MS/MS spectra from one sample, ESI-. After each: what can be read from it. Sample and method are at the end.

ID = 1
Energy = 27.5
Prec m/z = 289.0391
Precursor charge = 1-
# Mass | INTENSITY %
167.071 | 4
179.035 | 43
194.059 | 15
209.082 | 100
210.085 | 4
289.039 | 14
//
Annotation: C11H13O7S-; most likely C11H14O7S as [M-H]-. No structure assigned.
Peaks:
  289.039 precursor
  209.082 C11H13O4- loss of SO3
  194.059 C10H10O4-•
  179.035 C9H7O4-

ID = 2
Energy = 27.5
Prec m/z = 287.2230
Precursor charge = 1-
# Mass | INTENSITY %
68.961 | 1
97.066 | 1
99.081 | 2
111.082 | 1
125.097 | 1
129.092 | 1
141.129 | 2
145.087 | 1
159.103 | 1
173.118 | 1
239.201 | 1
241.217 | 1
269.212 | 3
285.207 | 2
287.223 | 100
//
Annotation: Composition C16H31O4-; not identified further. Class: Fatty Acyls.
Peaks:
  287.223 precursor
  269.212 C16H29O3- loss of H2O
  241.217 C15H29O2- loss of CH2O2
  173.118 C9H17O3-
  159.103 C8H15O3-
  145.087 C7H13O3-
  141.129 C9H17O-
  129.092 C7H13O2-
  125.097 C8H13O-
  111.082 C7H11O-
  99.081 C6H11O-
  97.066 C6H9O-

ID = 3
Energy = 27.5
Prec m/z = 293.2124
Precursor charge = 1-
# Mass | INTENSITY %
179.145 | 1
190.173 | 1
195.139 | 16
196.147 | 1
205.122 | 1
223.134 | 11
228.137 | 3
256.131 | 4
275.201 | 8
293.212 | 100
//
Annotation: C18H30O3, seen as [M-H]-: FA 18:3;O. Only the carbons, unsaturation and extra oxygens of the chain are known. Compound class: fatty acid.
Peaks:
  293.212 precursor
  275.201 C18H27O2- loss of H2O
  223.134 C13H19O3- loss of C5H10
  195.139 C12H19O2- loss of C6H10O
  179.145 C12H19O-

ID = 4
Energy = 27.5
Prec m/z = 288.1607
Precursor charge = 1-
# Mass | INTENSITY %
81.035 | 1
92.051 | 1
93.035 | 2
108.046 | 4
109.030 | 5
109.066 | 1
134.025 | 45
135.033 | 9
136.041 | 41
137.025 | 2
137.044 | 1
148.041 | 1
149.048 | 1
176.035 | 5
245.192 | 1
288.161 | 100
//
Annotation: C17H22NO3-; most likely C17H23NO3 as [M-H]-. No structure assigned.
Peaks:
  288.161 precursor
  176.035 C9H6NO3-
  137.025 C7H5O3-
  136.041 C7H6NO2-
  135.033 C7H5NO2-•
  134.025 C7H4NO2-
  109.030 C6H5O2-
  108.046 C6H6NO-
  93.035 C6H5O-

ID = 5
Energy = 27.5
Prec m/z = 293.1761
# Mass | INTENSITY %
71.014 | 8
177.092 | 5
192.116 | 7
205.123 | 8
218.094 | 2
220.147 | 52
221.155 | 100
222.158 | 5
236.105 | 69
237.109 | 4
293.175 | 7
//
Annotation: Unknown.

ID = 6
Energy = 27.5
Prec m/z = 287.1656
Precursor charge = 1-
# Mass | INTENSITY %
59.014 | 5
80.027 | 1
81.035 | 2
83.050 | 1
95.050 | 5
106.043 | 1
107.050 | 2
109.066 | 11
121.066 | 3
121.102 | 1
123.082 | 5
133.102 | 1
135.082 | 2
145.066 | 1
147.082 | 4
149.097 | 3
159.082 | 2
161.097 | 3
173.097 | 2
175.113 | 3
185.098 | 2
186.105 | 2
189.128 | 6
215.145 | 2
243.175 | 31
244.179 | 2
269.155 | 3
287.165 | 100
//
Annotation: Level 3: related to FA 20:6;O, with -C2H4 (-28.0313 Da). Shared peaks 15, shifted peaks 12. Likely C18H24O3, observed as [M-H]-. The scaffold is a hypothesis.
Peaks:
  287.165 precursor
  269.155 C18H21O2- loss of H2O
  243.175 C17H23O- loss of CO2
  189.128 C13H17O- loss of C5H6O2
  185.098 C13H13O-
  175.113 C12H15O-
  161.097 C11H13O-
  159.082 C11H11O-
  149.097 C10H13O-
  147.082 C10H11O-
  145.066 C10H9O-
  135.082 C9H11O-
  133.102 C10H13-
  123.082 C8H11O-
  121.102 C9H13-
  121.066 C8H9O-
  109.066 C7H9O-
  107.050 C7H7O-
  95.050 C6H7O-
  83.050 C5H7O-
  81.035 C5H5O-
  59.014 C2H3O2-

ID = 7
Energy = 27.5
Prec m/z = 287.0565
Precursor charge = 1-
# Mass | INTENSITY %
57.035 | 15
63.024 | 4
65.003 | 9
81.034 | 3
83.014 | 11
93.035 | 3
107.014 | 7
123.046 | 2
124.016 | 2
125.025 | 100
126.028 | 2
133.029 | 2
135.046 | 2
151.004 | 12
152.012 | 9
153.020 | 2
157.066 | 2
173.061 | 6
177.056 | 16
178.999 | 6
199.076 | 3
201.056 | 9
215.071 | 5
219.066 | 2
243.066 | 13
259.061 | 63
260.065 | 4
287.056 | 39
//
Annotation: Neutral formula C15H12O6 ([M-H]-); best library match Dihydrokaempferol, SMILES O=C1c2c(O)cc(O)cc2OC(c2ccc(O)cc2)C1O. Could also be Maesopsin (O=C1c2c(O)cc(O)cc2OC1(O)Cc1ccc(O)cc1).
Peaks:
  287.056 precursor
  259.061 C14H11O5- loss of CO
  243.066 C14H11O4- loss of CO2
  215.071 C13H11O3- loss of C2O3
  201.056 C12H9O3- loss of C3H2O3
  199.076 C13H11O2- loss of C2O4
  173.061 C11H9O2-
  157.066 C11H9O-
  153.020 C7H5O4-
  135.046 C8H7O2-
  133.029 C8H5O2-
  125.025 C6H5O3-
  123.046 C7H7O2-
  93.035 C6H5O-
  83.014 C4H3O2-
  81.034 C5H5O-
  65.003 C4HO-
  63.024 C5H3-
  57.035 C3H5O-

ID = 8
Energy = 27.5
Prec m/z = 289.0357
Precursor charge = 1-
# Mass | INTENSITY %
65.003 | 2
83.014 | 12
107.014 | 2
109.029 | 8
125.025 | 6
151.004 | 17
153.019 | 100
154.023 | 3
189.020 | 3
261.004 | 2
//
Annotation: C14H9O7-; most likely C14H10O7 as [M-H]-. No structure assigned.
Ranked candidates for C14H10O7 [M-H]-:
  O=Cc1c(O)cc(O)cc1OC(=O)c1ccc(O)c(O)c1 (in silico) (0.17)
  something else (0.83)
Peaks:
  153.019 C7H5O4-
  125.025 C6H5O3-
  109.029 C6H5O2-
  83.014 C4H3O2-

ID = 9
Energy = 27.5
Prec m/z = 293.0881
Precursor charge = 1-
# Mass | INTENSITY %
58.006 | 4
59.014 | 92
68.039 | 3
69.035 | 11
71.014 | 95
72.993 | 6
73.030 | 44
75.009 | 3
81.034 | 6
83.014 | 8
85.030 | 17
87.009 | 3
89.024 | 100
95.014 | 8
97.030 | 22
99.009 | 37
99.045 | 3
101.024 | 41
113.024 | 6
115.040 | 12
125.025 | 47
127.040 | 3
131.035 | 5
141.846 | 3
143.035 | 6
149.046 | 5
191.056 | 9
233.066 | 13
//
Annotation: Composition C11H17O9-; not identified further. Class: Organooxygen compounds.
Peaks:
  233.066 C9H13O7- loss of C2H4O2
  191.056 C7H11O6-
  149.046 C5H9O5-
  143.035 C6H7O4-
  131.035 C5H7O4-
  125.025 C6H5O3-
  115.040 C5H7O3-
  113.024 C5H5O3-
  101.024 C4H5O3-
  99.009 C4H3O3-
  97.030 C5H5O2-
  95.014 C5H3O2-
  89.024 C3H5O3-
  85.030 C4H5O2-
  83.014 C4H3O2-
  81.034 C5H5O-
  73.030 C3H5O2-
  72.993 C2HO3-
  71.014 C3H3O2-
  69.035 C4H5O-
  59.014 C2H3O2-

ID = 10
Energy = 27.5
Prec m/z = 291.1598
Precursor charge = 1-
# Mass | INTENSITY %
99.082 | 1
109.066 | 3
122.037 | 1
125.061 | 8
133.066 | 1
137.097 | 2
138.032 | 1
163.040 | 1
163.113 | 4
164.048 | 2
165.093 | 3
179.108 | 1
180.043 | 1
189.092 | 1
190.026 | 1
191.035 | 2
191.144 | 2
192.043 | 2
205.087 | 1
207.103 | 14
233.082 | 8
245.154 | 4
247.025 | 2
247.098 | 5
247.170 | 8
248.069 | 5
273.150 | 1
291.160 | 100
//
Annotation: Composition C17H23O4-; not identified further.
Peaks:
  291.160 precursor
  273.150 C17H21O3- loss of H2O
  247.170 C16H23O2- loss of CO2
  247.098 C14H15O4- loss of C3H8
  245.154 C16H21O2- loss of CH2O2
  233.082 C13H13O4- loss of C4H10
  207.103 C12H15O3- loss of C5H8O
  205.087 C12H13O3- loss of C5H10O
  192.043 C10H8O4-•
  191.144 C13H19O-
  191.035 C10H7O4-
  189.092 C12H13O2-
  179.108 C11H15O2-
  165.093 C10H13O2-
  164.048 C9H8O3-•
  163.113 C11H15O-
  163.040 C9H7O3-
  138.032 C7H6O3-•
  137.097 C9H13O-
  133.066 C9H9O-
  125.061 C7H9O2-
  109.066 C7H9O-
  99.082 C6H11O-

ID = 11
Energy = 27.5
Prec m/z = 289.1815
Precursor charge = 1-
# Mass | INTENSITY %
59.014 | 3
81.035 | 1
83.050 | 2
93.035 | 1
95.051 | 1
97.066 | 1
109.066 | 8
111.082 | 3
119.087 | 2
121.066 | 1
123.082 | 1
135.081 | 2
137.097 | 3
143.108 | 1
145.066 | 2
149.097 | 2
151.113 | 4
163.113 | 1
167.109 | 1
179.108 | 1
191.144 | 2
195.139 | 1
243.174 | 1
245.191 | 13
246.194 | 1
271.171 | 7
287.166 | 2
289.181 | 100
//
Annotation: Composition C18H25O3-; not identified further.
Peaks:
  289.181 precursor
  271.171 C18H23O2- loss of H2O
  245.191 C17H25O- loss of CO2
  195.139 C12H19O2- loss of C6H6O
  191.144 C13H19O- loss of C5H6O2
  179.108 C11H15O2-
  167.109 C10H15O2-
  163.113 C11H15O-
  151.113 C10H15O-
  149.097 C10H13O-
  145.066 C10H9O-
  143.108 C8H15O2-
  137.097 C9H13O-
  135.081 C9H11O-
  123.082 C8H11O-
  121.066 C8H9O-
  119.087 C9H11-
  111.082 C7H11O-
  109.066 C7H9O-
  97.066 C6H9O-
  95.051 C6H7O-
  93.035 C6H5O-
  83.050 C5H7O-
  81.035 C5H5O-
  59.014 C2H3O2-

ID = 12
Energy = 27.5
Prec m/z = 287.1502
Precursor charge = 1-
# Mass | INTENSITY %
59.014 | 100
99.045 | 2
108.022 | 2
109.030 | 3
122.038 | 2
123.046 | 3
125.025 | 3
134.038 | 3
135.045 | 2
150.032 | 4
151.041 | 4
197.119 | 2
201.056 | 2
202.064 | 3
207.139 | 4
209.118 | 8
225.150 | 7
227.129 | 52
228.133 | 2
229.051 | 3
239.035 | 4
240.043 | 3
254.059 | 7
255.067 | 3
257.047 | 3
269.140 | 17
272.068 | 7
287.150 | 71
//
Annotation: Composition C14H23O6-; not identified further.
Peaks:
  287.150 precursor
  269.140 C14H21O5- loss of H2O
  227.129 C12H19O4- loss of C2H4O2
  225.150 C13H21O3- loss of CH2O3
  209.118 C12H17O3- loss of C2H6O3
  151.041 C8H7O3-
  59.014 C2H3O2-

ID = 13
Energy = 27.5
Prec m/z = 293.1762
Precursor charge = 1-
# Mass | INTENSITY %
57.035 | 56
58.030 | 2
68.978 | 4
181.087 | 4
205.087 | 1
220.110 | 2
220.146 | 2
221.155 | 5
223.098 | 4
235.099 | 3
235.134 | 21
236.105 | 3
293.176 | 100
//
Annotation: Composition C17H25O4-; not identified further.
Peaks:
  293.176 precursor
  235.134 C14H19O3- loss of C3H6O
  223.098 C12H15O4- loss of C5H10
  221.155 C14H21O2- loss of C3H4O2
  181.087 C10H13O3-
  57.035 C3H5O-

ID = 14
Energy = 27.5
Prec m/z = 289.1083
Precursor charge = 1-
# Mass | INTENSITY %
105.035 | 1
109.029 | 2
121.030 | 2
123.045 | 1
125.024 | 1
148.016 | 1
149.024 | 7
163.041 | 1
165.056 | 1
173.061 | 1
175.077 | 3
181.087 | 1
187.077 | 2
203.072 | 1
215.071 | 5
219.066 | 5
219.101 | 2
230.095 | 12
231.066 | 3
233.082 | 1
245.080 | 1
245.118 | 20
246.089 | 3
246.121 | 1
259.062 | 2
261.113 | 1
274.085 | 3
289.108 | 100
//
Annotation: Composition C16H17O5-; not identified further.
Peaks:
  289.108 precursor
  274.085 C15H14O5-•
  261.113 C15H17O4- loss of CO
  259.062 C14H11O5- loss of C2H6
  246.089 C14H14O4-•
  245.118 C15H17O3- loss of CO2
  233.082 C13H13O4- loss of C3H4O
  231.066 C13H11O4- loss of C3H6O
  230.095 C14H14O3-•
  219.066 C12H11O4- loss of C4H6O
  215.071 C13H11O3- loss of C3H6O2
  203.072 C12H11O3- loss of C4H6O2
  187.077 C12H11O2-
  181.087 C10H13O3-
  175.077 C11H11O2-
  173.061 C11H9O2-
  165.056 C9H9O3-
  163.041 C9H7O3-
  149.024 C8H5O3-
  125.024 C6H5O3-
  123.045 C7H7O2-
  121.030 C7H5O2-
  109.029 C6H5O2-
  105.035 C7H5O-

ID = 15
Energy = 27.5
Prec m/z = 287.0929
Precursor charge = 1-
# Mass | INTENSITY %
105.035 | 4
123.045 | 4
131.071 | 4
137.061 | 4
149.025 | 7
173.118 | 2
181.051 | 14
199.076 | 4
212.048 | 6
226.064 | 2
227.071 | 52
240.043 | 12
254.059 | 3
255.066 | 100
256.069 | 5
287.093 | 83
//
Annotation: Composition C16H15O5-; not identified further.
Peaks:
  287.093 precursor
  255.066 C15H11O4- loss of CH4O
  240.043 C14H8O4-•
  227.071 C14H11O3- loss of C2H4O2
  181.051 C9H9O4-
  149.025 C8H5O3-
  123.045 C7H7O2-
  105.035 C7H5O-

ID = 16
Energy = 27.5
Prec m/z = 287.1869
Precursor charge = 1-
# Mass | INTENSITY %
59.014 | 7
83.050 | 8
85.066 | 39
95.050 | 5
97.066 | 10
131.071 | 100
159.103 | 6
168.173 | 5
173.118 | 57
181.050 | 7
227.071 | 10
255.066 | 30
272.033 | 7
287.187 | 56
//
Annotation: Composition C15H27O5-; not identified further.
Ranked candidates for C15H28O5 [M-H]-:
  3-(3-hydroxynonanoyloxy)hexanoic acid, CCCCCCC(O)CC(=O)OC(CCC)CC(=O)O (0.14)
  3-(3-hydroxyhexanoyloxy)nonanoic acid, CCCCCCC(CC(=O)O)OC(=O)CC(O)CCC (0.05)
  7-(6-hydroxyhexanoyloxy)-7-methyloctanoic acid, CC(C)(CCCCCC(=O)O)OC(=O)CCCCCO (0.03)
  something else (0.78)
Peaks:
  287.187 precursor
  173.118 C9H17O3-
  159.103 C8H15O3-
  131.071 C6H11O3-
  97.066 C6H9O-
  95.050 C6H7O-
  85.066 C5H9O-
  83.050 C5H7O-
  59.014 C2H3O2-

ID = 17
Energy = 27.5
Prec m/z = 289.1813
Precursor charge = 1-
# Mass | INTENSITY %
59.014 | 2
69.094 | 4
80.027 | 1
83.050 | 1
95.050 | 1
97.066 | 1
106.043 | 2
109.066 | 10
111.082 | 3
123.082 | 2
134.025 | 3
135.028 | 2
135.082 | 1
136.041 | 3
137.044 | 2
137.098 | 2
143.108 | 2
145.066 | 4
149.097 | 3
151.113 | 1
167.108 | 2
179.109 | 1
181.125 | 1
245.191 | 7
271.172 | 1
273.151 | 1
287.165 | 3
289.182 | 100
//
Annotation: Composition C18H25O3-; not identified further.
Peaks:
  289.182 precursor
  271.172 C18H23O2- loss of H2O
  245.191 C17H25O- loss of CO2
  181.125 C11H17O2-
  179.109 C11H15O2-
  167.108 C10H15O2-
  151.113 C10H15O-
  149.097 C10H13O-
  145.066 C10H9O-
  143.108 C8H15O2-
  137.098 C9H13O-
  135.082 C9H11O-
  123.082 C8H11O-
  111.082 C7H11O-
  109.066 C7H9O-
  106.043 C7H6O-•
  97.066 C6H9O-
  95.050 C6H7O-
  83.050 C5H7O-
  59.014 C2H3O2-

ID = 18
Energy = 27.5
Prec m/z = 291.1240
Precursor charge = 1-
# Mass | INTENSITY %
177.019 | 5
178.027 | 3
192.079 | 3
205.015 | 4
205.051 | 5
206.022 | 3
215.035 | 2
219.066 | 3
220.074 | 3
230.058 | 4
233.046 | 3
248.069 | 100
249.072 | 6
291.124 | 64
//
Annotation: C16H19O5-; most likely C16H20O5 as [M-H]-. No structure assigned.
Peaks:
  291.124 precursor
  248.069 C13H12O5-•
  205.051 C11H9O4- loss of C5H10O
  177.019 C9H5O4-

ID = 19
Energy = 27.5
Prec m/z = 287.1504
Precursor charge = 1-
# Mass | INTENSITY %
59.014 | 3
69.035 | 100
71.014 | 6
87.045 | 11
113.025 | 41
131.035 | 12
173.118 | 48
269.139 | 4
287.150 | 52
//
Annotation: Composition C14H23O6-; not identified further. Class: Fatty Acyls.
Peaks:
  287.150 precursor
  173.118 C9H17O3-
  131.035 C5H7O4-
  113.025 C5H5O3-
  87.045 C4H7O2-
  71.014 C3H3O2-
  69.035 C4H5O-

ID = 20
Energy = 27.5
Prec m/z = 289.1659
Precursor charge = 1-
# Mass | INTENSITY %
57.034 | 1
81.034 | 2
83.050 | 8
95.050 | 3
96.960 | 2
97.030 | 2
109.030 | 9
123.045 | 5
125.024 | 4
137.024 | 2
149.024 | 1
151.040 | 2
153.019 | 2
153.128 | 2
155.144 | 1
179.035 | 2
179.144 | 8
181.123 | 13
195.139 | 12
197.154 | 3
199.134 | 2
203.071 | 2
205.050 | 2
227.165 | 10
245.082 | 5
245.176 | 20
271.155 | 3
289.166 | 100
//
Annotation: C14H25O6-; most likely C14H26O6 as [M-H]-. No structure assigned.
Peaks:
  289.166 precursor
  271.155 C14H23O5- loss of H2O
  245.176 C13H25O4- loss of CO2
  227.165 C13H23O3- loss of CH2O3
  199.134 C11H19O3- loss of C3H6O3
  197.154 C12H21O2- loss of C2H4O4
  195.139 C12H19O2- loss of C2H6O4
  181.123 C11H17O2-
  179.144 C12H19O-
  155.144 C10H19O-
  153.128 C10H17O-
  153.019 C7H5O4-
  151.040 C8H7O3-
  149.024 C8H5O3-
  137.024 C7H5O3-
  125.024 C6H5O3-
  123.045 C7H7O2-
  109.030 C6H5O2-
  97.030 C5H5O2-
  95.050 C6H7O-
  83.050 C5H7O-
  81.034 C5H5O-
  57.034 C3H5O-

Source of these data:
Organism listed for the study: Callistemon rigidus
Mass spectrometer: Q Exactive
Title: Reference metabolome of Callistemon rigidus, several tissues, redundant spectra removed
